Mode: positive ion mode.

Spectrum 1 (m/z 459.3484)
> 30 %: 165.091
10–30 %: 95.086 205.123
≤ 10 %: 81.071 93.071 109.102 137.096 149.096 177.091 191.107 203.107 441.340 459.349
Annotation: Composition C29H47O4+; not identified further. Estimated probability 1.00. Observed at 10.2 min.
Annotated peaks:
- 459.349: precursor
- 441.340: C29H45O3+
- 205.123: C13H17O2+
- 203.107: C13H15O2+
- 191.107: C12H15O2+
- 177.091: C11H13O2+
- 165.091: C10H13O2+
- 149.096: C10H13O+
- 137.096: C9H13O+
- 109.102: C8H13+
- 95.086: C7H11+
- 81.071: C6H9+

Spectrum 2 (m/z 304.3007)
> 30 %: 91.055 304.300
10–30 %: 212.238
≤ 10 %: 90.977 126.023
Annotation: Benzododecinium, CCCCCCCCCCCC[N+](C)(C)Cc1ccccc1 or a close isomer (C21H38N, [M]+). Estimated probability 0.97. Observed at 9.6 min.
Annotated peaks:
- 304.300: precursor
- 212.238: C14H30N+
- 91.055: C7H7+
Chance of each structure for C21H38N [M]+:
- Benzododecinium, CCCCCCCCCCCC[N+](C)(C)Cc1ccccc1: 0.97
- none of these: 0.03

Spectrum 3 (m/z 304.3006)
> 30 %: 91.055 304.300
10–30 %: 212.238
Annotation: Benzododecinium, CCCCCCCCCCCC[N+](C)(C)Cc1ccccc1 or a close isomer (C21H38N, [M]+). Class: Benzene and substituted derivatives. Estimated probability 0.97. Observed at 9.5 min.
Annotated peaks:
- 304.300: precursor
- 212.238: C14H30N+
- 91.055: C7H7+
Chance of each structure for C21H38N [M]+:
- Benzododecinium, CCCCCCCCCCCC[N+](C)(C)Cc1ccccc1: 0.97
- none of these: 0.03

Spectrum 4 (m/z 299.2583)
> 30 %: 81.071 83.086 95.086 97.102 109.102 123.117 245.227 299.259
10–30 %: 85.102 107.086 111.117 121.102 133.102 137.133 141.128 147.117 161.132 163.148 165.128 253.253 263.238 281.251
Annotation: Composition C18H35O3+; not identified further. Estimated probability 1.00. Observed at 10.2 min.
Annotated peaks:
- 299.259: precursor
- 263.238: C18H31O+
- 253.253: C17H33O+
- 245.227: C18H29+
- 163.148: C12H19+
- 161.132: C12H17+
- 147.117: C11H15+
- 141.128: C9H17O+
- 137.133: C10H17+
- 133.102: C10H13+
- 123.117: C9H15+
- 121.102: C9H13+
- 111.117: C8H15+
- 109.102: C8H13+
- 107.086: C8H11+
- 97.102: C7H13+
- 95.086: C7H11+
- 85.102: C6H13+
- 83.086: C6H11+
- 81.071: C6H9+

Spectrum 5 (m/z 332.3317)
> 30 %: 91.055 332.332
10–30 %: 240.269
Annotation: Benzyl-dimethyl-tetradecylammonium, CCCCCCCCCCCCCC[N+](C)(C)Cc1ccccc1 or a close isomer (C23H42N, [M]+). Estimated probability 0.97. Observed at 10.0 min.
Annotated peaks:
- 332.332: precursor
- 240.269: C16H34N+
- 91.055: C7H7+
Chance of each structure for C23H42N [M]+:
- Benzyl-dimethyl-tetradecylammonium, CCCCCCCCCCCCCC[N+](C)(C)Cc1ccccc1: 0.97
- none of these: 0.03

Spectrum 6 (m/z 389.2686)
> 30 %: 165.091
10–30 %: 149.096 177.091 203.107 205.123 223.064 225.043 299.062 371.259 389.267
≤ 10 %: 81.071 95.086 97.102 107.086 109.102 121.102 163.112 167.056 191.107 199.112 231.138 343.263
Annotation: Composition C24H37O4+; not identified further. Estimated probability 0.98. Observed at 10.0 min.
Annotated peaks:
- 389.267: precursor
- 371.259: C24H35O3+
- 343.263: C23H35O2+
- 231.138: C15H19O2+
- 205.123: C13H17O2+
- 203.107: C13H15O2+
- 199.112: C14H15O+
- 191.107: C12H15O2+
- 177.091: C11H13O2+
- 165.091: C10H13O2+
- 163.112: C11H15O+
- 149.096: C10H13O+
- 121.102: C9H13+
- 109.102: C8H13+
- 107.086: C8H11+
- 97.102: C7H13+
- 95.086: C7H11+
- 81.071: C6H9+

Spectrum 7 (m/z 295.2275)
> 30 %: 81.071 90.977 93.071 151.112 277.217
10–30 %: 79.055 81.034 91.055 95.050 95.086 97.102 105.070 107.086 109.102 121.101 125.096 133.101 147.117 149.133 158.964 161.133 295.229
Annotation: Composition C18H31O3+; not identified further. Estimated probability 1.00. Observed at 9.7 min.
Annotated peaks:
- 295.229: precursor
- 277.217: C18H29O2+
- 161.133: C12H17+
- 151.112: C10H15O+
- 149.133: C11H17+
- 147.117: C11H15+
- 133.101: C10H13+
- 125.096: C8H13O+
- 121.101: C9H13+
- 109.102: C8H13+
- 107.086: C8H11+
- 105.070: C8H9+
- 97.102: C7H13+
- 95.086: C7H11+
- 95.050: C6H7O+
- 93.071: C7H9+
- 91.055: C7H7+
- 81.071: C6H9+
- 81.034: C5H5O+
- 79.055: C6H7+

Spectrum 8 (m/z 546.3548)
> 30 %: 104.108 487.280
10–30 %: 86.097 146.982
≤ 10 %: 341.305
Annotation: [M+Na]+ of LPC 18:0, C26H54NO7P; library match, given at the level the spectrum supports. Observed at 9.9 min.
Annotated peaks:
- 487.280: C23H45NaO7P+
- 341.305: C21H41O3+
- 146.982: C2H5NaO4P+
- 104.108: C5H14NO+
- 86.097: C5H12N+

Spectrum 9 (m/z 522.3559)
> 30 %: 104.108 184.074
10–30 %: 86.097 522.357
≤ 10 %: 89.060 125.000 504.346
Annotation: lysophosphatidylcholine; LPC 18:1; C26H52NO7P; [M+H]+. Observed at 9.6 min.
Annotated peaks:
- 522.357: precursor
- 504.346: C26H51NO6P+
- 184.074: C5H15NO4P+
- 125.000: C2H6O4P+
- 104.108: C5H14NO+
- 86.097: C5H12N+

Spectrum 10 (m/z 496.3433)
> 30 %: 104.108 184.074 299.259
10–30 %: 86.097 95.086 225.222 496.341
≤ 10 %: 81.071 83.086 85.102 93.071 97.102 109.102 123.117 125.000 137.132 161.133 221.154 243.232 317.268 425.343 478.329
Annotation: Best formula C31H45NO4 as [M+H]+; not identified further. Observed at 9.5 min.
Annotated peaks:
- 496.341: precursor
- 425.343: C29H45O2+
- 299.259: C18H35O3+
- 243.232: C15H31O2+
- 225.222: C15H29O+
- 221.154: C14H21O2+
- 184.074: C9H12O4+•
- 109.102: C8H13+
- 104.108: C5H14NO+
- 95.086: C7H11+
- 86.097: C5H12N+
- 85.102: C6H13+
- 83.086: C6H11+
- 81.071: C6H9+

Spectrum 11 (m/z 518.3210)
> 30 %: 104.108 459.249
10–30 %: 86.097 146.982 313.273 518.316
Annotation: C24H50NO7P, seen as [M+Na]+: LPC 16:0. The spectrum gives chain length, not branching or attachment site. Observed at 9.5 min.
Annotated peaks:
- 459.249: C21H41NaO7P+
- 313.273: C19H37O3+
- 146.982: C2H5NaO4P+
- 104.108: C5H14NO+
- 86.097: C5H12N+

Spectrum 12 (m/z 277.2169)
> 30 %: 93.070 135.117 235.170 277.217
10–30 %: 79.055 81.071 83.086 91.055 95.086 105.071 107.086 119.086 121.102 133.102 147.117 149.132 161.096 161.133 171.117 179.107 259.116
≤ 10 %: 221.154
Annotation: Composition C18H29O2+; not identified further. Estimated probability 1.00. Observed at 9.6 min.
Annotated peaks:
- 277.217: precursor
- 235.170: C15H23O2+
- 221.154: C14H21O2+
- 179.107: C11H15O2+
- 161.133: C12H17+
- 161.096: C11H13O+
- 149.132: C11H17+
- 147.117: C11H15+
- 135.117: C10H15+
- 133.102: C10H13+
- 121.102: C9H13+
- 119.086: C9H11+
- 107.086: C8H11+
- 105.071: C8H9+
- 95.086: C7H11+
- 93.070: C7H9+
- 91.055: C7H7+
- 83.086: C6H11+
- 81.071: C6H9+
- 79.055: C6H7+

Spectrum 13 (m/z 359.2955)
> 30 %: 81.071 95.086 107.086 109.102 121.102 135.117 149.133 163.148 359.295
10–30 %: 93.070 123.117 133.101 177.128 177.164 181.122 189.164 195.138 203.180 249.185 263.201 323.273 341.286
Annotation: Lithocholic acid, C24H40O3, [M+H-H2O]+, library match (level 2). SMILES CC(CCC(=O)O)C1CCC2C3CCC4CC(O)CCC4(C)C3CCC12C. Observed at 9.7 min.
Annotated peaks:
- 359.295: precursor
- 341.286: C24H37O+
- 323.273: C24H35+
- 263.201: C17H27O2+
- 249.185: C16H25O2+
- 203.180: C15H23+
- 195.138: C12H19O2+
- 189.164: C14H21+
- 181.122: C11H17O2+
- 177.164: C13H21+
- 177.128: C12H17O+
- 163.148: C12H19+
- 149.133: C11H17+
- 135.117: C10H15+
- 133.101: C10H13+
- 123.117: C9H15+
- 121.102: C9H13+
- 109.102: C8H13+
- 107.086: C8H11+
- 95.086: C7H11+
- 93.070: C7H9+
- 81.071: C6H9+

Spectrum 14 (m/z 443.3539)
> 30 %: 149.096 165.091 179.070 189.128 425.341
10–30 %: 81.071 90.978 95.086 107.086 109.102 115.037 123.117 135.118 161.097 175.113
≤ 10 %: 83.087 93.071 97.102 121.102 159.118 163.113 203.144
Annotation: Composition C29H47O3+; not identified further. Estimated probability 1.00. Observed at 10.1 min.
Annotated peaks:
- 425.341: C29H45O2+
- 203.144: C14H19O+
- 189.128: C13H17O+
- 179.070: C10H11O3+
- 175.113: C12H15O+
- 165.091: C10H13O2+
- 163.113: C11H15O+
- 161.097: C11H13O+
- 159.118: C12H15+
- 149.096: C10H13O+
- 135.118: C10H15+
- 123.117: C9H15+
- 121.102: C9H13+
- 109.102: C8H13+
- 107.086: C8H11+
- 97.102: C7H13+
- 95.086: C7H11+
- 93.071: C7H9+
- 83.087: C6H11+
- 81.071: C6H9+

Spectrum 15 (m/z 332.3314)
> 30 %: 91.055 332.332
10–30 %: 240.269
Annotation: Benzyl-dimethyl-tetradecylammonium, CCCCCCCCCCCCCC[N+](C)(C)Cc1ccccc1 or a close isomer (C23H42N, [M]+). Estimated probability 0.97. Observed at 9.9 min.
Annotated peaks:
- 332.332: precursor
- 240.269: C16H34N+
- 91.055: C7H7+
Chance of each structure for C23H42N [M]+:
- Benzyl-dimethyl-tetradecylammonium, CCCCCCCCCCCCCC[N+](C)(C)Cc1ccccc1: 0.97
- none of these: 0.03

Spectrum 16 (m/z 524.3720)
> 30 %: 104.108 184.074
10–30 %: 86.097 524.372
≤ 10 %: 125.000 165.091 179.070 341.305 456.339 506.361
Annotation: LPC 18:0, C26H54NO7P, [M+H]+; lysophosphatidylcholine by its class-specific fragments. Observed at 10.0 min.
Annotated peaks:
- 524.372: precursor
- 506.361: C26H53NO6P+
- 184.074: C5H15NO4P+
- 125.000: C2H6O4P+
- 104.108: C5H14NO+
- 86.097: C5H12N+

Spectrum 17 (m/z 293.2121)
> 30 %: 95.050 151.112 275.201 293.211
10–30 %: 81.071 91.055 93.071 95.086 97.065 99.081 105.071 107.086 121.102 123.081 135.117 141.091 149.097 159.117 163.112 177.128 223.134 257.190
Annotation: Composition C18H29O3+; not identified further. Estimated probability 1.00. Observed at 9.4 min.
Annotated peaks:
- 293.211: precursor
- 275.201: C18H27O2+
- 257.190: C18H25O+
- 223.134: C13H19O3+
- 177.128: C12H17O+
- 163.112: C11H15O+
- 159.117: C12H15+
- 151.112: C10H15O+
- 149.097: C10H13O+
- 141.091: C8H13O2+
- 135.117: C10H15+
- 123.081: C8H11O+
- 121.102: C9H13+
- 107.086: C8H11+
- 105.071: C8H9+
- 99.081: C6H11O+
- 97.065: C6H9O+
- 95.086: C7H11+
- 95.050: C6H7O+
- 93.071: C7H9+
- 91.055: C7H7+
- 81.071: C6H9+

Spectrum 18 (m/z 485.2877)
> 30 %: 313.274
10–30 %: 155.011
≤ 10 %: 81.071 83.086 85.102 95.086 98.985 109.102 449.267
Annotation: Level 3: C22H45O9P | [M+H]+ | LPG 16:0 or isomer. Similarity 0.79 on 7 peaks. Observed at 9.6 min.
Annotated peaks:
- 449.267: C22H42O7P+
- 313.274: C19H37O3+
- 155.011: C3H8O5P+
- 109.102: C8H13+

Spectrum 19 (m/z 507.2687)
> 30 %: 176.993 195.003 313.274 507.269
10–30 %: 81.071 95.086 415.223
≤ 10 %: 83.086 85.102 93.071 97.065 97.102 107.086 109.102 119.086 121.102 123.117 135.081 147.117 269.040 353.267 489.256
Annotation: Lipid LPG 16:0 (C22H45O9P, [M+Na]+); chains and positions are not fixed. Estimated probability 0.91. Observed at 9.6 min.
Annotated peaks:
- 507.269: precursor
- 415.223: C19H37NaO6P+
- 353.267: C19H38NaO4+
- 313.274: C19H37O3+
- 195.003: C3H9NaO6P+
- 176.993: C3H7NaO5P+
- 123.117: C9H15+
- 121.102: C9H13+
- 119.086: C9H11+
- 109.102: C8H13+
- 107.086: C8H11+
- 97.102: C7H13+
- 95.086: C7H11+
- 93.071: C7H9+
- 85.102: C6H13+
- 83.086: C6H11+
- 81.071: C6H9+

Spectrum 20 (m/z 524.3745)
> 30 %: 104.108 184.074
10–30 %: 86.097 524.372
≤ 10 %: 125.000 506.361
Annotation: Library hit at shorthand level: LPC 18:0 | C26H54NO7P | [M+H]+. Branching and the place of the chain on the backbone are not determined. Observed at 10.0 min.
Annotated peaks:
- 524.372: precursor
- 506.361: C26H53NO6P+
- 184.074: C5H15NO4P+
- 125.000: C2H6O4P+
- 104.108: C5H14NO+
- 86.097: C5H12N+

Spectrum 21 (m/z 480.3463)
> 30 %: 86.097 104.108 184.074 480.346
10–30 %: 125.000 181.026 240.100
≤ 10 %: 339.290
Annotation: C24H51NO6P+; most likely C24H50NO6P as [M+H]+. No structure assigned. Estimated probability 0.96. Observed at 9.5 min.
Annotated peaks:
- 480.346: precursor
- 339.290: C21H39O3+
- 240.100: C8H19NO5P+
- 184.074: C5H15NO4P+
- 181.026: C5H10O5P+
- 125.000: C2H6O4P+
- 104.108: C5H14NO+
- 86.097: C5H12N+

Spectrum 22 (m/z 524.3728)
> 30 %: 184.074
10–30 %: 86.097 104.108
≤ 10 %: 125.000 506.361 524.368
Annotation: lysophosphatidylcholine; LPC 18:0; C26H54NO7P; [M+H]+. Observed at 9.8 min.
Annotated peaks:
- 524.368: precursor
- 184.074: C5H15NO4P+
- 125.000: C2H6O4P+
- 104.108: C5H14NO+
- 86.097: C5H12N+

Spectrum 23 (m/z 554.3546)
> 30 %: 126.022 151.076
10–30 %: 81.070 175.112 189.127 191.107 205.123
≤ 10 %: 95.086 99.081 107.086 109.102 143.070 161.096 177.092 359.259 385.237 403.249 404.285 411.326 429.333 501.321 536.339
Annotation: C30H52NO6S+; most likely C30H51NO6S as [M+H]+. No structure assigned. Estimated probability 0.93. Observed at 9.8 min.
Annotated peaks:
- 411.326: C28H43O2+
- 404.285: C21H42NO4S+
- 403.249: C24H35O5+
- 359.259: C23H35O3+
- 205.123: C13H17O2+
- 191.107: C12H15O2+
- 189.127: C13H17O+
- 177.092: C11H13O2+
- 175.112: C12H15O+
- 161.096: C11H13O+
- 151.076: C9H11O2+
- 143.070: C7H11O3+
- 126.022: C2H8NO3S+
- 109.102: C8H13+
- 107.086: C8H11+
- 99.081: C6H11O+
- 95.086: C7H11+
- 81.070: C6H9+
Chance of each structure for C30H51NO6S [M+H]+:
- Cc1c(O)cc2c(c1C)OC(C)(CCCC(C)CCCC(C)CCCC(C)C(=O)NCCS(=O)(=O)O)CC2 (in silico): 0.20
- none of these: 0.80

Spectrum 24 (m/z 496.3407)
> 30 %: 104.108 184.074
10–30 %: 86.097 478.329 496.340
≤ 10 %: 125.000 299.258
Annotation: lysophosphatidylcholine; LPC 16:0; C24H50NO7P; [M+H]+. Branching and the place of the chain on the backbone are not determined. Observed at 9.4 min.
Annotated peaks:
- 496.340: precursor
- 478.329: C24H49NO6P+
- 299.258: C18H35O3+
- 184.074: C5H15NO4P+
- 125.000: C2H6O4P+
- 104.108: C5H14NO+
- 86.097: C5H12N+

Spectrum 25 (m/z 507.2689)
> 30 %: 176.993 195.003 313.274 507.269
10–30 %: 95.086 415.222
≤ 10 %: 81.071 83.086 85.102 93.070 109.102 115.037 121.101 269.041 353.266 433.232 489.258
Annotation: Lipid LPG 16:0 (C22H45O9P, [M+Na]+); chains and positions are not fixed. Estimated probability 0.92. Observed at 9.6 min.
Annotated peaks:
- 507.269: precursor
- 433.232: C19H39NaO7P+
- 415.222: C19H37NaO6P+
- 353.266: C19H38NaO4+
- 313.274: C19H37O3+
- 269.041: C6H15NaO8P+
- 195.003: C3H9NaO6P+
- 176.993: C3H7NaO5P+
- 109.102: C8H13+
- 95.086: C7H11+
- 85.102: C6H13+
- 83.086: C6H11+
- 81.071: C6H9+

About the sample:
Organism or sample type: Mus musculus
Acquired on: Q Exactive
Preparation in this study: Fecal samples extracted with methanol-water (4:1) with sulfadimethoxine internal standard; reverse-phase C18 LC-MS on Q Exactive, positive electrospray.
Health: healthy
Extract: methanol-water (4:1)
Method: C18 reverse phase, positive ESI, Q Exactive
Material: feces
Title: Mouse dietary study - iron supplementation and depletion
Keywords: Dietary study, iron, metals
Accession: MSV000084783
